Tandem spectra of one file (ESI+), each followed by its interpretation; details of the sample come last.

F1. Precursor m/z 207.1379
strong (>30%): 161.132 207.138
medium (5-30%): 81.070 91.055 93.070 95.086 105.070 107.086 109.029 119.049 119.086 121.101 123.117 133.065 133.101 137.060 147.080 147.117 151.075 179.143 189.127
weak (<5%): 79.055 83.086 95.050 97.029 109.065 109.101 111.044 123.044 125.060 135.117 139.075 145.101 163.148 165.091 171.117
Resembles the [M+H-H2O]+ spectrum of 5-(6-Methyl-6-hydroxyheptyl)furan-2(5H)-one (CC(C)(O)CCCCCC1C=CC(=O)O1, m/z 195.1380); the precursor differs by +C. That gives C13H19O2+. The scaffold is a hypothesis. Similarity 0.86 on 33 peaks. RT 5.6 min.
Fragment ions: 79.055 C6H7+; 81.070 C6H9+; 83.086 C6H11+; 91.055 C7H7+; 93.070 C7H9+; 95.050 C6H7O+; 95.086 C7H11+; 97.029 C5H5O2+; 105.070 C8H9+; 107.086 C8H11+; 109.029 C6H5O2+ loss of C7H14; 109.065 C7H9O+ loss of C6H10O; 109.101 C8H13+ loss of C5H6O2; 111.044 C6H7O2+ loss of C7H12; 119.049 C8H7O+ loss of C5H12O; 119.086 C9H11+ loss of C4H8O2; 121.101 C9H13+ loss of C4H6O2; 123.044 C7H7O2+ loss of C6H12; 123.117 C9H15+ loss of C4H4O2; 125.060 C7H9O2+ loss of C6H10; 133.065 C9H9O+ loss of C4H10O; 133.101 C10H13+ loss of C3H6O2; 135.117 C10H15+ loss of C3H4O2; 137.060 C8H9O2+ loss of C5H10; 139.075 C8H11O2+ loss of C5H8; 145.101 C11H13+ loss of C2H6O2; 147.080 C10H11O+ loss of C3H8O; 147.117 C11H15+ loss of C2H4O2; 151.075 C9H11O2+ loss of C4H8; 161.132 C12H17+ loss of CH2O2; 165.091 C10H13O2+ loss of C3H6; 171.117 C13H15+ loss of 2 H2O; 189.127 C13H17O+ loss of H2O; 207.138 C13H19O2+ (precursor)

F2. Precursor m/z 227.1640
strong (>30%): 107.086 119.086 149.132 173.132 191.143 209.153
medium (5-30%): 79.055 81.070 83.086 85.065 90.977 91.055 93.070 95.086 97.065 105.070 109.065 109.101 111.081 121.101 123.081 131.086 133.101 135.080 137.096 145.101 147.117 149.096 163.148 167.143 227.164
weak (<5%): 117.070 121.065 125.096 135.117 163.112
The ion is C13H23O3+. RT 5.8 min.
Fragment ions: 79.055 C6H7+; 81.070 C6H9+; 83.086 C6H11+; 85.065 C5H9O+; 91.055 C7H7+; 93.070 C7H9+; 95.086 C7H11+; 97.065 C6H9O+; 105.070 C8H9+; 107.086 C8H11+; 109.065 C7H9O+; 109.101 C8H13+; 111.081 C7H11O+; 117.070 C9H9+; 119.086 C9H11+; 121.065 C8H9O+; 121.101 C9H13+; 123.081 C8H11O+; 131.086 C10H11+ loss of C3H12O3; 133.101 C10H13+ loss of C3H10O3; 137.096 C9H13O+ loss of C4H10O2; 145.101 C11H13+ loss of C2H10O3; 147.117 C11H15+ loss of C2H8O3; 149.096 C10H13O+ loss of C3H10O2; 149.132 C11H17+ loss of C2H6O3; 163.148 C12H19+ loss of CH2O2 + H2O; 167.143 C11H19O+ loss of C2H4O2; 173.132 C13H17+ loss of 3 H2O; 191.143 C13H19O+ loss of 2 H2O; 209.153 C13H21O2+ loss of H2O; 227.164 C13H23O3+ (precursor)

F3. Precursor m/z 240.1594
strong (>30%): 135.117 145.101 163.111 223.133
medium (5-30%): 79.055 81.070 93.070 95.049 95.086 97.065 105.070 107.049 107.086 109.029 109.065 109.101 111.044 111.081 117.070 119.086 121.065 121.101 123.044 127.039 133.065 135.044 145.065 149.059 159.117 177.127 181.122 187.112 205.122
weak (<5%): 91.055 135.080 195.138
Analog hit: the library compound | CCCCCCC(O)CC=CC(=O)O | [M+CH3CN+H]+ | delta -2.0157 | -H2. So [M+CH3CN+H]+ of C11H18O3. Reads as two fewer hydrogens (one more ring or double bond). The scaffold is a hypothesis. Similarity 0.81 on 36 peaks. RT 5.9 min.
Fragment ions: 79.055 C6H7+; 81.070 C6H9+; 91.055 C7H7+; 93.070 C7H9+; 95.049 C6H7O+; 95.086 C7H11+; 97.065 C6H9O+; 105.070 C8H9+; 107.049 C7H7O+; 107.086 C8H11+; 109.029 C6H5O2+; 109.065 C7H9O+; 109.101 C8H13+; 111.044 C6H7O2+; 111.081 C7H11O+; 117.070 C9H9+; 119.086 C9H11+; 121.065 C8H9O+; 121.101 C9H13+; 135.080 C9H11O+; 135.117 C10H15+; 145.065 C10H9O+ loss of C3H13NO2; 145.101 C11H13+ loss of C2H9NO3; 159.117 C12H15+ loss of CH7NO3; 163.111 C11H15O+ loss of C2H7NO2; 177.127 C12H17O+ loss of CH5NO2; 187.112 C13H15O+ loss of 2 H2O + NH3; 195.138 C12H19O2+ loss of CH3NO; 205.122 C13H17O2+ loss of H2O + NH3; 223.133 C13H19O3+ loss of NH3

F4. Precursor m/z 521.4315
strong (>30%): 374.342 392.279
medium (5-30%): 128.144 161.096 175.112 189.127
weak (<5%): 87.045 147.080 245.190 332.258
Ion formula probably C31H57N2O4+. RT 5.9 min.
Fragment ions: 87.045 C4H7O2+; 128.144 C8H18N+; 147.080 C10H11O+; 161.096 C11H13O+; 175.112 C12H15O+; 189.127 C13H17O+; 374.342 C25H44NO+; 392.279 C23H38NO4+

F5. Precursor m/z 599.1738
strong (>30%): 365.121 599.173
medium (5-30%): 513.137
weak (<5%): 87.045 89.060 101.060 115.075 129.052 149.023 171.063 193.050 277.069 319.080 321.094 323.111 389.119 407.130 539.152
C28H32NaO13+; most likely C28H32O13 as [M+Na]+. No structure assigned. Likely class: Carboxylic acids and derivatives. RT 5.9 min.
Ranked candidates for C28H32O13 [M+Na]+: CC(=O)OCCOC(=O)c1ccccc1C(=O)OCCOCCOC(=O)c1ccccc1C(=O)OCCOCCO (in silico), p=0.14; none of these, p=0.86
Fragment ions: 87.045 C4H7O2+; 129.052 C4H10NaO3+; 149.023 C8H5O3+; 171.063 C6H12NaO4+; 193.050 C10H9O4+; 277.069 C12H14NaO6+; 321.094 C14H18NaO7+; 365.121 C16H22NaO8+; 407.130 C27H19O4+; 513.137 C24H26NaO11+ loss of C4H6O2; 599.173 C28H32NaO13+ (precursor)

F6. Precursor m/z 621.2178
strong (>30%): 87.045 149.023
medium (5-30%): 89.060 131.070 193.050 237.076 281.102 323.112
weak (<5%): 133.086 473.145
Ion formula probably C30H37O14+. RT 5.9 min.
Fragment ions: 87.045 C4H7O2+; 89.060 C4H9O2+; 131.070 C6H11O3+; 149.023 C8H5O3+; 193.050 C10H9O4+; 237.076 C12H13O5+; 281.102 C14H17O6+; 323.112 C16H19O7+

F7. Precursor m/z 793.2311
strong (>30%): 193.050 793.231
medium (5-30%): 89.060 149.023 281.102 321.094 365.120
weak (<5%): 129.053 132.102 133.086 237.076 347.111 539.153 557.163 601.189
C38H42NaO17+; most likely C38H42O17 as [M+Na]+. No structure assigned. RT 6.0 min.
Fragment ions: 89.060 C4H9O2+; 133.086 C6H13O3+; 149.023 C8H5O3+; 193.050 C10H9O4+; 237.076 C12H13O5+; 281.102 C14H17O6+; 321.094 C14H18NaO7+; 365.120 C16H22NaO8+; 557.163 C26H30NaO12+; 793.231 C38H42NaO17+ (precursor)

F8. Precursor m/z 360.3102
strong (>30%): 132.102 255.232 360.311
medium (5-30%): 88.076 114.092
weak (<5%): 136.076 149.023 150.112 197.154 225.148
The ion is C20H42NO4+. Likely class: Fatty Acyls. RT 6.0 min.
Fragment ions: 88.076 C4H10NO+; 114.092 C6H12NO+; 132.102 C6H14NO2+; 255.232 C16H31O2+; 360.311 C20H42NO4+ (precursor)

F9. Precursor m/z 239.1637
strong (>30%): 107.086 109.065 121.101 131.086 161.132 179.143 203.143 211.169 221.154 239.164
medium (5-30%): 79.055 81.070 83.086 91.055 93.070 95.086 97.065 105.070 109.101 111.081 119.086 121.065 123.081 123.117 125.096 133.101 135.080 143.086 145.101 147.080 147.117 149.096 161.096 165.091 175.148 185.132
C14H23O3+; most likely C14H22O3 as [M+H]+. No structure assigned. RT 6.0 min.
Fragment ions: 79.055 C6H7+; 81.070 C6H9+; 83.086 C6H11+; 91.055 C7H7+; 93.070 C7H9+; 95.086 C7H11+; 97.065 C6H9O+; 105.070 C8H9+; 107.086 C8H11+; 109.065 C7H9O+; 109.101 C8H13+; 111.081 C7H11O+; 119.086 C9H11+; 121.065 C8H9O+; 121.101 C9H13+; 123.081 C8H11O+; 123.117 C9H15+; 125.096 C8H13O+; 131.086 C10H11+; 133.101 C10H13+; 135.080 C9H11O+; 143.086 C11H11+ loss of C3H12O3; 145.101 C11H13+ loss of C3H10O3; 147.117 C11H15+ loss of C3H8O3; 149.096 C10H13O+ loss of C4H10O2; 161.096 C11H13O+ loss of C3H10O2; 161.132 C12H17+ loss of C2H6O3; 165.091 C10H13O2+ loss of C4H10O; 175.148 C13H19+ loss of CH2O2 + H2O; 179.143 C12H19O+ loss of C2H4O2; 185.132 C14H17+ loss of 3 H2O; 203.143 C14H19O+ loss of 2 H2O; 211.169 C13H23O2+ loss of CO; 221.154 C14H21O2+ loss of H2O; 239.164 C14H23O3+ (precursor)

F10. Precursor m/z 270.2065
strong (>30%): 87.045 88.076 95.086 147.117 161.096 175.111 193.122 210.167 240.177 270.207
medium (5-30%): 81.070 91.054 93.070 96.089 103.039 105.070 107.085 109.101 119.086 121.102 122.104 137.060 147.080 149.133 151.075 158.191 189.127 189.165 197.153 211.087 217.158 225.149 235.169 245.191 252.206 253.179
The ion is C15H28NO3+. RT 6.1 min.
Fragment ions: 81.070 C6H9+; 87.045 C4H7O2+; 91.054 C7H7+; 93.070 C7H9+; 95.086 C7H11+; 103.039 C4H7O3+; 105.070 C8H9+; 107.085 C8H11+; 109.101 C8H13+; 119.086 C9H11+; 121.102 C9H13+; 137.060 C8H9O2+; 147.080 C10H11O+; 147.117 C11H15+; 149.133 C11H17+; 158.191 C10H24N+; 175.111 C12H15O+ loss of C3H13NO2; 189.127 C13H17O+ loss of C2H11NO2; 193.122 C12H17O2+ loss of C3H11NO; 197.153 C12H21O2+ loss of C3H7NO; 217.158 C15H21O+ loss of 2 H2O + NH3; 225.149 C13H21O3+ loss of C2H7N; 235.169 C15H23O2+ loss of H2O + NH3; 270.207 C15H28NO3+ (precursor)

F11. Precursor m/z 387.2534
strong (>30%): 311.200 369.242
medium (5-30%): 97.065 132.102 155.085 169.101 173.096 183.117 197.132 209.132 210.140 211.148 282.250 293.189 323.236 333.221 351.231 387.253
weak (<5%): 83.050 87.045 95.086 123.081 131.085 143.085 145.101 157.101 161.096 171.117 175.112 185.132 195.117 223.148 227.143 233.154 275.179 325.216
The ion is C24H35O4+. RT 6.1 min.
Ranked candidates: 12alpha-hydroxy-3-oxochola-4,6-dien-24-oate, CC(CCC(=O)O)C1CCC2C3C=CC4=CC(=O)CCC4(C)C3CC(O)C12C as [M+H]+, p=0.30; 7alpha,12alpha-dihydroxy-3-oxochol-4-en-24-oate, CC(CCC(=O)O)C1CCC2C3C(O)CC4=CC(=O)CCC4(C)C3CC(O)C12C as [M+H-H2O]+, p=0.05; none of these, p=0.65
Fragment ions: 97.065 C6H9O+; 145.101 C11H13+; 155.085 C12H11+; 157.101 C12H13+; 169.101 C13H13+; 173.096 C12H13O+; 183.117 C14H15+; 195.117 C15H15+; 197.132 C15H17+; 209.132 C16H17+; 211.148 C16H19+; 227.143 C16H19O+; 275.179 C21H23+; 293.189 C21H25O+ loss of C3H10O3; 311.200 C21H27O2+ loss of C3H8O2; 323.236 C23H31O+ loss of CH2O2 + H2O; 333.221 C24H29O+ loss of 3 H2O; 351.231 C24H31O2+ loss of 2 H2O; 369.242 C24H33O3+ loss of H2O; 387.253 C24H35O4+ (precursor)

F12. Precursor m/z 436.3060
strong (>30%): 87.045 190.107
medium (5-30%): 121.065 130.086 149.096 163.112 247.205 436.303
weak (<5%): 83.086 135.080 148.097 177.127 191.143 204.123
Ion formula probably C25H42NO5+. This ion alone may not settle the call. RT 6.2 min.
Fragment ions: 87.045 C4H7O2+; 121.065 C8H9O+; 130.086 C6H12NO2+; 135.080 C9H11O+; 149.096 C10H13O+; 163.112 C11H15O+; 177.127 C12H17O+; 190.107 C8H16NO4+; 247.205 C17H27O+; 436.303 C25H42NO5+ (precursor)

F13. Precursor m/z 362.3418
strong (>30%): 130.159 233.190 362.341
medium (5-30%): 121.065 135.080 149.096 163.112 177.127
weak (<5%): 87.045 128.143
C24H44NO+; most likely C24H43NO as [M+H]+. No structure assigned. RT 6.2 min.
Fragment ions: 121.065 C8H9O+; 130.159 C8H20N+; 135.080 C9H11O+; 149.096 C10H13O+; 163.112 C11H15O+; 177.127 C12H17O+; 233.190 C16H25O+; 362.341 C24H44NO+ (precursor)

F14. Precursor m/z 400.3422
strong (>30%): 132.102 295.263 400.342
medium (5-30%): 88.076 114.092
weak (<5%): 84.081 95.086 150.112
The ion is C23H46NO4+. RT 6.2 min.
Fragment ions: 88.076 C4H10NO+; 114.092 C6H12NO+; 132.102 C6H14NO2+; 295.263 C19H35O2+; 400.342 C23H46NO4+ (precursor)

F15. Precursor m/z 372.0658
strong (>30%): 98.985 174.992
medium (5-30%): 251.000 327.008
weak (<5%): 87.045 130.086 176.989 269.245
No annotation. RT 6.2 min.

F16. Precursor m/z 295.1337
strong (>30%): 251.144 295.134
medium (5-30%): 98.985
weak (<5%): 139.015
C14H24NaO3S+; most likely C14H24O3S as [M+Na]+. No structure assigned. This ion alone may not settle the call. RT 6.2 min.
Fragment ions: 251.144 C13H24NaOS+ loss of CO2; 295.134 C14H24NaO3S+ (precursor)

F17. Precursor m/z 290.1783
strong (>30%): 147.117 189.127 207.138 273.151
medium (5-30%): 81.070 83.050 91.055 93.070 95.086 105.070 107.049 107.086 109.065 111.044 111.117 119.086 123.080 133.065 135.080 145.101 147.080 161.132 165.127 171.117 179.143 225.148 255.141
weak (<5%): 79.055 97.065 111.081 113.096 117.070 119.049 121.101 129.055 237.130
C14H28NO3S+; most likely C14H24O3S as [M+NH4]+. No structure assigned. RT 6.2 min.
Fragment ions: 81.070 C6H9+; 83.050 C5H7O+; 91.055 C7H7+; 93.070 C7H9+; 95.086 C7H11+; 105.070 C8H9+; 107.049 C7H7O+; 107.086 C8H11+; 109.065 C7H9O+; 111.044 C6H7O2+; 111.081 C7H11O+; 111.117 C8H15+; 117.070 C9H9+; 119.086 C9H11+; 123.080 C8H11O+; 133.065 C9H9O+; 135.080 C9H11O+; 145.101 C11H13+; 147.080 C10H11O+; 147.117 C11H15+; 161.132 C12H17+; 165.127 C11H17O+; 171.117 C13H15+; 179.143 C12H19O+; 189.127 C13H17O+; 207.138 C13H19O2+ loss of CH9NOS; 225.148 C13H21O3+ loss of CH7NS; 255.141 C14H23O2S+ loss of H2O + NH3; 273.151 C14H25O3S+ loss of NH3

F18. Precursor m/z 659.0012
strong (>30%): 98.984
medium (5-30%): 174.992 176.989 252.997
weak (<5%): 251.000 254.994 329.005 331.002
No annotation. RT 6.3 min.

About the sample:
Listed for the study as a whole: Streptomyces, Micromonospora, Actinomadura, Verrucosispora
Mass spectrometer: Q Exactive
Study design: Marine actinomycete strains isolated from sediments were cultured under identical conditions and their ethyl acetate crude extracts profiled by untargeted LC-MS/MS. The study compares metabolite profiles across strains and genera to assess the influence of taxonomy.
Medium: medium A1
Method: Q Exactive, C18, positive mode
Extract: ethyl acetate
Time: 7 days
Strain: PTE-006
Material: bacterial culture crude extract
Project: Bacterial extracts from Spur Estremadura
Keywords: Spur Estremadura, Bacteria, Marine bacteria
MassIVE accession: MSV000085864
